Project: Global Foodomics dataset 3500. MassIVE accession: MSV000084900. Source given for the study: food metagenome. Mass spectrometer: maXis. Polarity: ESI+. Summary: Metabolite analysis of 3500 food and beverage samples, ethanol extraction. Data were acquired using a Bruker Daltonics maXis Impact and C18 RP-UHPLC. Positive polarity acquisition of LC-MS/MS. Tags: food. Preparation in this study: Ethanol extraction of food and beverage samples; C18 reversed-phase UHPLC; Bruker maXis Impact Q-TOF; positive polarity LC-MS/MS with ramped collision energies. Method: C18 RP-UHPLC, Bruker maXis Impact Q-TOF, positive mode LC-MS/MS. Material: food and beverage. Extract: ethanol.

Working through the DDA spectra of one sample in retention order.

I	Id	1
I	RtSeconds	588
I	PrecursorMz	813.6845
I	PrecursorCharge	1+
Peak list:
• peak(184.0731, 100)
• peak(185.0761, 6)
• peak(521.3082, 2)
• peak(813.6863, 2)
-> Lipid: SM 42:2;O2 (C47H93N2O6P, [M+H]+). Only the total of carbons and double bonds is known.
Peaks: m/z 184.0731 C5H15NO4P+ | m/z 813.6863 precursor

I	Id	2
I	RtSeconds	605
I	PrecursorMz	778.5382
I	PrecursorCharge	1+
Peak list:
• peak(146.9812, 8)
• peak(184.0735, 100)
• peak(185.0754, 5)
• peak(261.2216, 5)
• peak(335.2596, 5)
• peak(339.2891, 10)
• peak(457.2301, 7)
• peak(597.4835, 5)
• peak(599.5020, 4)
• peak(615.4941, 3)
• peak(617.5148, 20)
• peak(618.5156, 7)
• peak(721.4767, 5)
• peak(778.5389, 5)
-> C44H77NO8P+; most likely C44H76NO8P as [M+H]+. No structure assigned. Confidence 0.91.
Peaks: m/z 184.0735 C5H15NO4P+ | m/z 261.2216 C18H29O+ | m/z 339.2891 C21H39O3+ | m/z 597.4835 C32H70O7P+ | m/z 617.5148 C39H69O5+ | m/z 721.4767 C41H70O8P+ (C3H7N lost) | m/z 778.5389 precursor

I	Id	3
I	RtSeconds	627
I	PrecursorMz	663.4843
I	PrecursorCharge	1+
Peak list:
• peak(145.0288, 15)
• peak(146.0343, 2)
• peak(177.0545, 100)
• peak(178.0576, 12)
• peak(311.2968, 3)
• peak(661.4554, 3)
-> Composition C39H67O8+; not identified further. Confidence 0.99.
Peaks: m/z 145.0288 C9H5O2+ | m/z 177.0545 C10H9O3+

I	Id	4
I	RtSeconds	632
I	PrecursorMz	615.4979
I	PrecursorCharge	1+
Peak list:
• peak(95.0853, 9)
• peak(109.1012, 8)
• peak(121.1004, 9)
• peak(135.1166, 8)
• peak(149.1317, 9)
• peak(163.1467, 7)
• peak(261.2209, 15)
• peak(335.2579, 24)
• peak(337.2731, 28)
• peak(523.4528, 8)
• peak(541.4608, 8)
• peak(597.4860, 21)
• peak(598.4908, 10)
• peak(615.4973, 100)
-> Composition C39H67O5+; not identified further. Likely class: Glycerolipids. Confidence 1.00.
Peaks: m/z 95.0853 C7H11+ | m/z 109.1012 C8H13+ | m/z 121.1004 C9H13+ | m/z 135.1166 C10H15+ | m/z 149.1317 C11H17+ | m/z 261.2209 C18H29O+ | m/z 335.2579 C21H35O3+ | m/z 337.2731 C21H37O3+ | m/z 541.4608 C36H61O3+ (C3H6O2 lost) | m/z 597.4860 C39H65O4+ (H2O lost) | m/z 615.4973 precursor

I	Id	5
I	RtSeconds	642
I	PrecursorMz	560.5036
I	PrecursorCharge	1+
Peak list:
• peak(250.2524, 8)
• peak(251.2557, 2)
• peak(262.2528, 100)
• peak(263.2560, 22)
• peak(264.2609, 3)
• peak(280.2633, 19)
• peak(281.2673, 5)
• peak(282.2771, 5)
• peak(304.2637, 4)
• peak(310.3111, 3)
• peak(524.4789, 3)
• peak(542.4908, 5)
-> C36H66NO3+; most likely C36H65NO3 as [M+H]+. No structure assigned. Confidence 0.97.
Peaks: m/z 250.2524 C17H32N+ | m/z 262.2528 C18H32N+ | m/z 280.2633 C18H34NO+ | m/z 542.4908 C36H64NO2+ (H2O lost)

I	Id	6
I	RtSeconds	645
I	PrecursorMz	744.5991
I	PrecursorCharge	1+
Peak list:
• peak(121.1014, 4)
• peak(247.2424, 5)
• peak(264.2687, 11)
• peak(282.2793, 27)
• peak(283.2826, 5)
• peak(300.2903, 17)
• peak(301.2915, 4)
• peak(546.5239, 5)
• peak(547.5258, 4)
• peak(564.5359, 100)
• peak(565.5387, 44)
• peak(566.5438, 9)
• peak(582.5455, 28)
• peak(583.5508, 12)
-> [M+H]+ of HexCer 36:1;O3, C42H81NO9. Confidence 0.98.
Peaks: m/z 247.2424 C18H31+ | m/z 264.2687 C18H34N+ | m/z 282.2793 C18H36NO+ | m/z 300.2903 C18H38NO2+ | m/z 546.5239 C36H68NO2+ | m/z 564.5359 C36H70NO3+ | m/z 582.5455 C36H72NO4+

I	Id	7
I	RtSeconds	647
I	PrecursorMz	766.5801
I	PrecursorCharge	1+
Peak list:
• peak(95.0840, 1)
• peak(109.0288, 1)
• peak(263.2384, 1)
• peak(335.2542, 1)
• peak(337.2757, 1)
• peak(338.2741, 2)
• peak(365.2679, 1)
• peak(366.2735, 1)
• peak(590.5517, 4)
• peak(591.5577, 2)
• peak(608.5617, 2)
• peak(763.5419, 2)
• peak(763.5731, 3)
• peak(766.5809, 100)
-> [M+Na]+ of HexCer 36:1;O3, C42H81NO9. This ion alone may not settle the call. Confidence 0.91.
Peaks: m/z 109.0288 C6H5O2+ | m/z 335.2542 C19H36NaO3+ | m/z 337.2757 C24H35N+• | m/z 365.2679 C22H37O4+ | m/z 590.5517 C38H72NO3+ | m/z 608.5617 C38H74NO4+ | m/z 766.5809 precursor

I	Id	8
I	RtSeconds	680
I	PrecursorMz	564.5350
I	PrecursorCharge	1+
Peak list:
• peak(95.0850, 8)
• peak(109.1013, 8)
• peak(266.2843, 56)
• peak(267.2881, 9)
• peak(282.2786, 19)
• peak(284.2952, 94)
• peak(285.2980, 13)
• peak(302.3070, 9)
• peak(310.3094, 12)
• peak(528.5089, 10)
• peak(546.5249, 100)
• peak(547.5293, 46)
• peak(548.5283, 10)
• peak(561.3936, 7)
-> C36H70NO3+; most likely C36H69NO3 as [M+H]+. No structure assigned. Confidence 0.98.
Peaks: m/z 95.0850 C7H11+ | m/z 109.1013 C8H13+ | m/z 266.2843 C18H36N+ | m/z 282.2786 C18H36NO+ | m/z 284.2952 C18H38NO+ | m/z 310.3094 C20H40NO+ | m/z 546.5249 C36H68NO2+ (H2O lost)

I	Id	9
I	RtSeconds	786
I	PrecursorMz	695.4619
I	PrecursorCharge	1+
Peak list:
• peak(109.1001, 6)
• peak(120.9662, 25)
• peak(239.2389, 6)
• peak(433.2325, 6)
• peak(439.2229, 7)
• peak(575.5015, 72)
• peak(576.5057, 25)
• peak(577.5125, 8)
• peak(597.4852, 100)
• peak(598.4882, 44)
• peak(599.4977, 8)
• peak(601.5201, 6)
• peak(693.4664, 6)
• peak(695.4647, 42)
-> C37H69NaO8P+; most likely C37H69O8P as [M+Na]+. No structure assigned. Likely class: Glycerophospholipids. Confidence 0.96.
Peaks: m/z 109.1001 C8H13+ | m/z 439.2229 C21H37NaO6P+ | m/z 575.5015 C35H68NaO4+ | m/z 597.4852 C37H66NaO4+ (H3PO4 lost) | m/z 599.4977 C37H68NaO4+ (HO4P lost) | m/z 695.4647 precursor
